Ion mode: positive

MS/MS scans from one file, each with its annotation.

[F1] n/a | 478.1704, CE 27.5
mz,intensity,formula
91.0547,7,C7H7+
92.0500,6,C6H6N+
96.0813,6,C6H10N+
106.0654,39,C7H8N+
108.0812,9,C7H10N+
119.0493,21,C8H7O+
124.0758,20,C7H10NO+
134.0600,24,C8H8NO+
147.0439,100,C9H7O2+
152.0705,59,C8H10NO2+
170.0811,44,C8H12NO3+
332.1334,7,C14H22NO8+
460.1598,18,C23H26NO9+
478.1704,35,C23H28NO10+ (precursor)
Annotation: Ion formula C23H28NO10+; adduct and structure open.

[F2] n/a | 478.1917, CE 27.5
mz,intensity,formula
69.0342,20,C4H5O+
81.0341,18,C5H5O+
85.0290,42,C4H5O2+
87.0082,16,C3H3O3+
97.0289,15,C5H5O2+
105.0186,12,C3H5O4+
107.0495,30,C7H7O+
109.0287,14,C6H5O2+
127.0391,25,C6H7O3+
145.0495,11,C6H9O4+
163.0752,28,C10H11O2+
167.0703,77,C9H11O3+
195.1016,23,C11H15O3+
213.1120,100,C11H17O4+
Annotation: Ion C20H32NO12+, likely [M+NH4]+ of C20H28O12; structure open.
Chance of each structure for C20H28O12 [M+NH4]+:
  COc1cc(CCCO)cc(OC)c1OC1OC(COC(=O)CC(=O)O)C(O)C(O)C1O (in silico) (13%)
  something else (87%)

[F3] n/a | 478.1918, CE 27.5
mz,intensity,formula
69.0342,12,C4H5O+
81.0341,12,C5H5O+
85.0290,32,C4H5O2+
87.0082,14,C3H3O3+
97.0287,13,C5H5O2+
105.0185,11,C3H5O4+
107.0495,32,C7H7O+
109.0287,11,C6H5O2+
127.0390,16,C6H7O3+
135.0806,10,C9H11O+
163.0753,33,C10H11O2+
167.0702,83,C9H11O3+
195.1015,25,C11H15O3+
213.1120,100,C11H17O4+
Annotation: Ion C20H32NO12+, likely [M+NH4]+ of C20H28O12; structure open.
Chance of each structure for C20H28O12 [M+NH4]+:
  COc1cc(CCCO)cc(OC)c1OC1OC(COC(=O)CC(=O)O)C(O)C(O)C1O (in silico) (13%)
  something else (87%)

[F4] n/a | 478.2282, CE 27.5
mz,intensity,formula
57.0707,100,C4H9+
69.0342,20,C4H5O+
81.0341,32,C5H5O+
85.0290,27,C4H5O2+
85.0654,23,C5H9O+
97.0288,30,C5H5O2+
109.0287,23,C6H5O2+
127.0390,33,C6H7O3+
229.1069,57,C11H17O5+
238.0610,19,
242.0921,21,
247.1175,54,C11H19O6+
270.0870,50,
298.0822,27,
Annotation: Ion C21H36NO11+, likely [M+NH4]+ of C21H32O11; structure open.

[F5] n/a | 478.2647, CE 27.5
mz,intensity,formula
57.0344,11,C3H5O+
71.0499,74,C4H7O+
79.0549,9,C6H7+
83.0498,9,C5H7O+
85.0290,100,C4H5O2+
91.0548,8,C7H7+
93.0704,49,C7H9+
107.0860,9,C8H11+
111.0445,5,C6H7O2+
129.0547,43,C6H9O3+
135.1168,17,C10H15+
145.0494,5,C6H9O4+
147.0652,23,C6H11O4+
164.0921,7,C6H14NO4+
Annotation: Ion C22H40NO10+, likely [M+NH4]+ of C22H36O10; structure open. Class: Prenol lipids.
Chance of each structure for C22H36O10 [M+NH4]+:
  CC1OC(OCC2OC(OCC3=CCC4CC3C4(C)C)C(O)C(O)C2O)C(O)C(O)C1O (in silico) (12%)
  C=C1C(OC2OC(COC3OC(C)C(O)C(O)C3O)C(O)C(O)C2O)CC2CC1C2(C)C (10%)
  something else (78%)

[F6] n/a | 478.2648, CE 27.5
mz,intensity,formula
69.0343,11,C4H5O+
81.0704,11,C6H9+
85.0291,22,C4H5O2+
87.0084,10,C3H3O3+
93.0704,13,C7H9+
95.0859,22,C7H11+
105.0187,17,C3H5O4+
107.0859,24,C8H11+
121.1013,39,C9H13+
127.0389,15,C6H7O3+
135.1168,11,C10H15+
177.1637,100,C13H21+
195.1744,14,C13H23O+
213.1846,15,C13H25O2+
Annotation: Ion C22H40NO10+, likely [M+NH4]+ of C22H36O10; structure open.

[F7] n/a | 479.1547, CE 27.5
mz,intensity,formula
65.0393,4,
81.0341,5,C5H5O+
108.0209,3,
151.0390,100,C8H7O3+
169.0495,5,C8H9O4+
295.0808,5,C14H15O7+
Annotation: Ion formula C23H27O11+; adduct and structure open. Class: Tannins.

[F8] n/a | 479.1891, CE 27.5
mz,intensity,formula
203.0528,2,
213.1265,2,
245.0631,5,C8H14NaO7+
289.0528,58,C9H14NaO9+
435.1999,7,C21H32NaO8+
479.1889,100,C22H32NaO10+ (precursor)
Annotation: Ion C22H32NaO10+, likely [M+Na]+ of C22H32O10; structure open.
Chance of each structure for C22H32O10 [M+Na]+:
  CC1=CC(=O)CC(C)(C)C1C=CC(C)OC1OC(COC(=O)CC(=O)O)C(O)C(O)C1O (in silico) (16%)
  CC(=O)C=CC1C(C)=CC(OC2OC(COC(=O)CC(=O)O)C(O)C(O)C2O)CC1(C)C (in silico) (3%)
  something else (81%)

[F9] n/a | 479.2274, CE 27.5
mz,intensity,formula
187.0750,4,
203.1065,8,C13H15O2+
272.1768,4,
317.1744,100,C19H25O4+
318.1776,5,
Annotation: Ion C25H35O9+, likely [M+H]+ of C25H34O9; structure open. Class: Prenol lipids.

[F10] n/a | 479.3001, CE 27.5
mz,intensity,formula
55.0551,12,C4H7+
81.0704,11,C6H9+
83.0497,31,C5H7O+
101.0601,11,C5H9O2+
105.0702,19,C8H9+
107.0858,12,C8H11+
117.0702,12,C9H9+
119.0857,15,C9H11+
131.0857,16,C10H11+
145.1011,100,C11H13+
159.1168,36,C12H15+
161.1325,12,C12H17+
201.1636,92,C15H21+
219.1742,39,C15H23O+
Annotation: Ion formula C27H43O7+; adduct and structure open.

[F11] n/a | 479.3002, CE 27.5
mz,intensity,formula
55.0551,8,C4H7+
69.0707,7,C5H9+
81.0704,7,C6H9+
83.0497,21,C5H7O+
91.0547,9,C7H7+
93.0704,8,C7H9+
105.0702,21,C8H9+
107.0859,10,C8H11+
117.0701,18,C9H9+
119.0856,10,C9H11+
131.0856,19,C10H11+
145.1011,83,C11H13+
159.1168,26,C12H15+
201.1636,100,C15H21+
Annotation: Ion formula C27H43O7+; adduct and structure open.

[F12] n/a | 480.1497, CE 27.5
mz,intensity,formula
69.0342,37,C4H5O+
73.0291,10,C3H5O2+
81.0341,36,C5H5O+
85.0290,100,C4H5O2+
87.0082,42,C3H3O3+
97.0288,56,C5H5O2+
99.0444,17,C5H7O2+
105.0186,50,C3H5O4+
108.0445,10,
109.0287,38,C6H5O2+
127.0390,86,C6H7O3+
145.0494,45,C6H9O4+
159.0288,25,C6H7O5+
231.0494,19,C9H11O7+
Annotation: Ion C22H26NO11+, likely [M+NH4]+ of C22H22O11; structure open.

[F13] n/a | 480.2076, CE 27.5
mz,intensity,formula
59.0500,77,C3H7O+
69.0341,38,C4H5O+
81.0340,23,C5H5O+
85.0290,74,C4H5O2+
87.0445,83,C4H7O2+
97.0289,81,C5H5O2+
105.0550,88,C4H9O3+
127.0390,67,C6H7O3+
137.0233,21,C7H5O3+
145.0493,57,C6H9O4+
163.0388,100,C9H7O3+
231.0856,35,
273.0872,26,
319.1304,36,
Annotation: Ion C20H34NO12+, likely [M+NH4]+ of C20H30O12; structure open.

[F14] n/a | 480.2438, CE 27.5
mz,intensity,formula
57.0343,10,C3H5O+
69.0342,11,C4H5O+
73.0291,8,C3H5O2+
85.0290,26,C4H5O2+
91.0547,12,C7H7+
97.0288,16,C5H5O2+
105.0702,43,C8H9+
109.0653,10,C7H9O+
115.0392,9,C5H7O3+
127.0388,9,C6H7O3+
133.0495,10,C5H9O4+
133.1012,100,C10H13+
145.0493,9,C6H9O4+
151.1116,19,C10H15O+
Annotation: Ion C21H38NO11+, likely [M+NH4]+ of C21H34O11; structure open. Class: Prenol lipids.

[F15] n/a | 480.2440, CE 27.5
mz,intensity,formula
69.0342,44,C4H5O+
81.0341,36,C5H5O+
81.0705,30,C6H9+
85.0290,100,C4H5O2+
87.0083,44,C3H3O3+
95.0860,38,C7H11+
97.0288,31,C5H5O2+
105.0186,34,C3H5O4+
109.0287,32,C6H5O2+
127.0391,65,C6H7O3+
145.0496,20,C6H9O4+
161.1324,57,C12H17+
179.1430,74,C12H19O+
197.1535,39,C12H21O2+
Annotation: Ion C21H38NO11+, likely [M+NH4]+ of C21H34O11; structure open.

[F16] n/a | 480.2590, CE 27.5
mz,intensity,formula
107.0494,6,C7H7O+
136.0519,5,
148.0517,7,
151.0752,100,C9H11O2+
165.0909,6,C10H13O2+
166.0624,11,C9H10O3+•
177.0909,10,C11H13O2+
181.0857,62,C10H13O3+
191.1064,5,C12H15O2+
203.1064,5,C13H15O2+
217.1222,5,C14H17O2+
370.1772,12,C22H26O5+•
385.2004,31,C23H29O5+
403.2111,10,C23H31O6+
Annotation: Ion C25H38NO8+, likely [M+NH4]+ of C25H34O8; structure open. Class: Dibenzylbutane lignans.

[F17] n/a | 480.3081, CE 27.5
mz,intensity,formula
55.0551,16,C4H7+
57.0343,6,C3H5O+
62.0609,29,C2H8NO+
67.0549,9,C5H7+
69.0706,22,C5H9+
81.0705,13,C6H9+
83.0861,15,C6H11+
95.0861,13,C7H11+
97.1016,8,C7H13+
98.9845,10,H4O4P+
109.1016,6,C8H13+
155.0101,7,C3H8O5P+
308.2947,9,C20H38NO+
339.2891,100,C21H39O3+
Annotation: LPE 18:1, C23H46NO7P, [M+H]+; lysophosphatidylethanolamine by its class-specific fragments.

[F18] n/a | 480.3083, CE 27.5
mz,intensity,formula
55.0551,15,C4H7+
57.0344,6,C3H5O+
57.0707,8,C4H9+
67.0550,10,C5H7+
69.0706,19,C5H9+
81.0704,11,C6H9+
83.0862,11,C6H11+
93.0703,6,C7H9+
95.0861,12,C7H11+
97.1018,6,C7H13+
107.0858,5,C8H11+
121.1012,5,C9H13+
339.2890,100,C21H39O3+
340.2921,5,
Annotation: Lipid: LPE 18:1 (C23H46NO7P, [M+H]+).

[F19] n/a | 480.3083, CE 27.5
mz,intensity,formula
60.0816,17,C3H10N+
71.0737,6,
86.0970,48,C5H12N+
98.9845,4,
104.1073,100,C5H14NO+
124.9999,27,C2H6O4P+
184.0733,99,C5H15NO4P+
462.2963,8,
480.3085,22,C23H47NO7P+ (precursor)
Annotation: Lipid: LPC 15:1 (C23H46NO7P, [M+H]+).

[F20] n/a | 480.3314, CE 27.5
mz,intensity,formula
81.0705,28,C6H9+
91.0547,20,C7H7+
93.0704,31,C7H9+
95.0860,24,C7H11+
105.0702,44,C8H9+
107.0858,24,C8H11+
119.0857,44,C9H11+
121.1013,20,C9H13+
131.0855,22,C10H11+
133.1011,30,C10H13+
159.1168,100,C12H15+
161.1324,24,C12H17+
177.1274,46,C12H17O+
217.1584,30,C15H21O+
Annotation: Ion C27H46NO6+, likely [M+NH4]+ of C27H42O6; structure open.

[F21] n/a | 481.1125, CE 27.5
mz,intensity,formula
65.0394,3,
93.0339,4,
107.0495,4,C7H7O+
111.0443,13,C6H7O2+
135.0441,14,C8H7O2+
139.0389,22,C7H7O3+
163.0390,9,C9H7O3+
171.0441,6,C11H7O2+
181.0494,23,C9H9O4+
241.0493,100,C14H9O4+
255.0650,5,C15H11O4+
283.0599,17,C16H11O5+
301.0703,15,C16H13O6+
481.1084,4,C25H21O10+ (precursor)
Annotation: The ion is best explained as C25H21O10+.

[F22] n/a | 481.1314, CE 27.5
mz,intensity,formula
69.0896,4,
106.0653,2,
143.0811,3,
151.0388,6,C8H7O3+
152.0705,4,
170.0806,3,
215.0676,2,C11H12NaO3+
227.0534,3,C8H12NaO6+
232.0703,13,C11H13NaO4+•
233.0780,8,C11H14NaO4+
271.0414,3,
395.1297,4,
437.1414,31,C19H26NaO10+
481.1311,100,C20H26NaO12+ (precursor)
Annotation: Ion C20H26NaO12+, likely [M+Na]+ of C20H26O12; structure open. Class: Organooxygen compounds.
Chance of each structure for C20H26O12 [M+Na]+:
  COc1cc(C=CCO)cc(OC)c1OC1OC(COC(=O)CC(=O)O)C(O)C(O)C1O (in silico) (20%)
  something else (80%)

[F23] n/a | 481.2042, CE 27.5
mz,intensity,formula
95.0860,2,
105.0704,2,
107.0858,3,
119.0857,5,C9H11+
133.1012,26,C10H13+
135.1168,4,C10H15+
175.1483,6,C13H19+
203.0529,2,
233.1522,3,
245.0634,6,C8H14NaO7+
289.0526,71,C9H14NaO9+
437.2140,17,C21H34NaO8+
481.2042,100,C22H34NaO10+ (precursor)
Annotation: Ion C22H34NaO10+, likely [M+Na]+ of C22H34O10; structure open.

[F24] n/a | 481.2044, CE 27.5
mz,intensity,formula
81.0704,1,
215.1441,1,C15H19O+
233.1517,4,C13H22NaO2+
261.1464,1,C14H22NaO3+
395.2039,12,C19H32NaO7+
437.2144,28,C21H34NaO8+
438.2175,1,
481.2041,100,C22H34NaO10+ (precursor)
Annotation: Ion C22H34NaO10+, likely [M+Na]+ of C22H34O10; structure open.
Chance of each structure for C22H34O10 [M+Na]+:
  CC1=CC(=O)CC(C)(C)C1CCC(C)OC1OC(COC(=O)CC(=O)O)C(O)C(O)C1O (35%)
  something else (65%)

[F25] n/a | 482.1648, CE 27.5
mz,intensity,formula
81.0342,10,C5H5O+
81.0453,11,
91.0548,17,C7H7+
106.0291,38,C6H4NO+
119.0493,31,C8H7O+
122.0714,34,
124.0394,74,C6H6NO2+
137.0596,100,C8H9O2+
147.0439,72,C9H7O2+
179.0702,39,C10H11O3+
181.0494,14,C9H9O4+
250.0707,23,C12H12NO5+
268.0813,41,C12H14NO6+
434.1443,39,C21H24NO9+
Annotation: Ion C22H28NO11+, likely [M+H]+ of C22H27NO11; structure open. Class: Organooxygen compounds.
Chance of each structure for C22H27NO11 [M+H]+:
  COc1cc(C(O)C(O)CO)ccc1OC1OC(COC(=O)c2cccnc2)C(O)C(O)C1O (in silico) (21%)
  something else (79%)

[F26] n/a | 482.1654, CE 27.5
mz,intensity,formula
69.0342,12,C4H5O+
78.0344,17,C5H4N+
81.0341,23,C5H5O+
85.0289,7,C4H5O2+
96.0446,5,C5H6NO+
97.0290,6,C5H5O2+
106.0290,67,C6H4NO+
109.0286,15,C6H5O2+
124.0394,100,C6H6NO2+
127.0390,8,C6H7O3+
137.0597,8,C8H9O2+
147.0441,7,C9H7O2+
250.0709,35,C12H12NO5+
268.0813,47,C12H14NO6+
Annotation: Ion formula C22H28NO11+; adduct and structure open. Class: Organooxygen compounds.

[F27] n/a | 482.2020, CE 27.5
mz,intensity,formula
106.0655,100,C7H8N+
137.0597,9,C8H9O2+
192.0808,4,
220.0760,3,
238.0861,14,C15H12NO2+
Annotation: Tentative composition C23H32NO10+.

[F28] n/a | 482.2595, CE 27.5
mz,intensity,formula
69.0342,44,C4H5O+
73.0291,38,
85.0290,57,C4H5O2+
87.0446,24,C4H7O2+
93.0704,41,C7H9+
95.0860,17,C7H11+
97.0288,49,C5H5O2+
107.0858,22,C8H11+
109.1015,74,C8H13+
115.0392,46,C5H7O3+
133.0496,45,C5H9O4+
135.1168,75,C10H15+
153.1273,100,C10H17O+
297.1693,17,
Annotation: Level 3: related to the [M+NH4]+ ion of a known compound, CC(O)C=CC1C(C)CC(OC2OC(COC3OCC(O)(CO)C3O)C(O)C(O)C2O)CC1(C)C, with -C3H6 (-42.0470 Da). Formula C21H36O11, [M+NH4]+. Treat the relationship as a lead only.

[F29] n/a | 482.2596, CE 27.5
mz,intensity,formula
57.0343,14,C3H5O+
69.0342,18,C4H5O+
73.0292,12,C3H5O2+
85.0290,45,C4H5O2+
93.0704,47,C7H9+
95.0860,18,C7H11+
97.0289,18,C5H5O2+
107.0859,27,C8H11+
109.1015,83,C8H13+
133.0496,15,C5H9O4+
135.1168,83,C10H15+
145.0495,14,C6H9O4+
153.1273,100,C10H17O+
297.1695,19,
Annotation: Ion C21H40NO11+, likely [M+NH4]+ of C21H36O11; structure open.

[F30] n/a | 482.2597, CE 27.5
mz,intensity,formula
55.0551,10,C4H7+
79.0550,11,C6H7+
81.0341,39,C5H5O+
81.0706,13,C6H9+
83.0861,11,C6H11+
85.0290,21,C4H5O2+
91.0548,16,C7H7+
95.0495,12,C6H7O+
105.0703,10,C8H9+
163.0387,13,C9H7O3+
177.0547,11,C10H9O3+
193.1225,30,C12H17O2+
211.1327,29,C12H19O3+
285.1695,100,C15H25O5+
Annotation: Ion C21H40NO11+, likely [M+NH4]+ of C21H36O11; structure open.

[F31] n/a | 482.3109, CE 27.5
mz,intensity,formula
91.0546,32,C7H7+
95.0496,65,C6H7O+
105.0702,100,C8H9+
107.0858,39,C8H11+
119.0856,57,C9H11+
145.1011,39,C11H13+
147.1167,61,C11H15+
157.1011,39,C12H13+
159.1167,34,C12H15+
175.1116,73,C12H15O+
189.1272,63,C13H17O+
193.1221,34,
215.1428,30,C15H19O+
233.1534,36,
Annotation: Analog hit: [(2E,6Z,10Z)-7,11-bis(acetyloxymethyl)-3,15-dimethylhexadeca-2,6,10,14-tetraenyl] acetate | CC(=O)OCC=C(C)CCC=C(CCC=C(CCC=C(C)C)COC(C)=O)COC(C)=O | [M+NH4]+ | delta +15.9949 | +O. Likely C26H40O7, observed as [M+NH4]+. The formula is firmer than the structure.

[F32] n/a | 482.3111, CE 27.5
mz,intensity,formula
81.0705,35,C6H9+
91.0548,30,C7H7+
95.0496,75,C6H7O+
105.0702,100,C8H9+
107.0857,38,C8H11+
119.0855,63,C9H11+
133.1014,33,C10H13+
145.1009,52,C11H13+
147.1170,68,C11H15+
157.1008,37,C12H13+
159.1165,38,C12H15+
175.1120,72,C12H15O+
189.1272,68,C13H17O+
233.1531,31,
Annotation: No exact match. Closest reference: [(2E,6Z,10Z)-7,11-bis(acetyloxymethyl)-3,15-dimethylhexadeca-2,6,10,14-tetraenyl] acetate, CC(=O)OCC=C(C)CCC=C(CCC=C(CCC=C(C)C)COC(C)=O)COC(C)=O ([M+NH4]+ 466.3163), shifted by +15.9949 (+O). Likely C26H40O7, observed as [M+NH4]+. The link is tentative.

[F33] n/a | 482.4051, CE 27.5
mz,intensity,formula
57.0707,71,C4H9+
69.0706,7,C5H9+
71.0863,61,C5H11+
73.0654,4,C4H9O+
85.1018,39,C6H13+
89.0602,100,
99.1172,9,C7H15+
113.1328,6,C8H17+
133.0859,65,
177.1121,24,
221.1388,4,
239.1487,4,C10H23O6+
283.1750,30,C12H27O7+
465.3784,25,C25H53O7+
Annotation: Ion C25H56NO7+, likely [M+NH4]+ of C25H52O7; structure open. Class: Organooxygen compounds.
Chance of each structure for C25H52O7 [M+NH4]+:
  CCCCCCCCCCCCCOCCOCCOCCOCCOCCOCCO (30%)
  CC(C)CCCCCCCCCCOCCOCCOCCOCCOCCOCCO (10%)
  something else (60%)
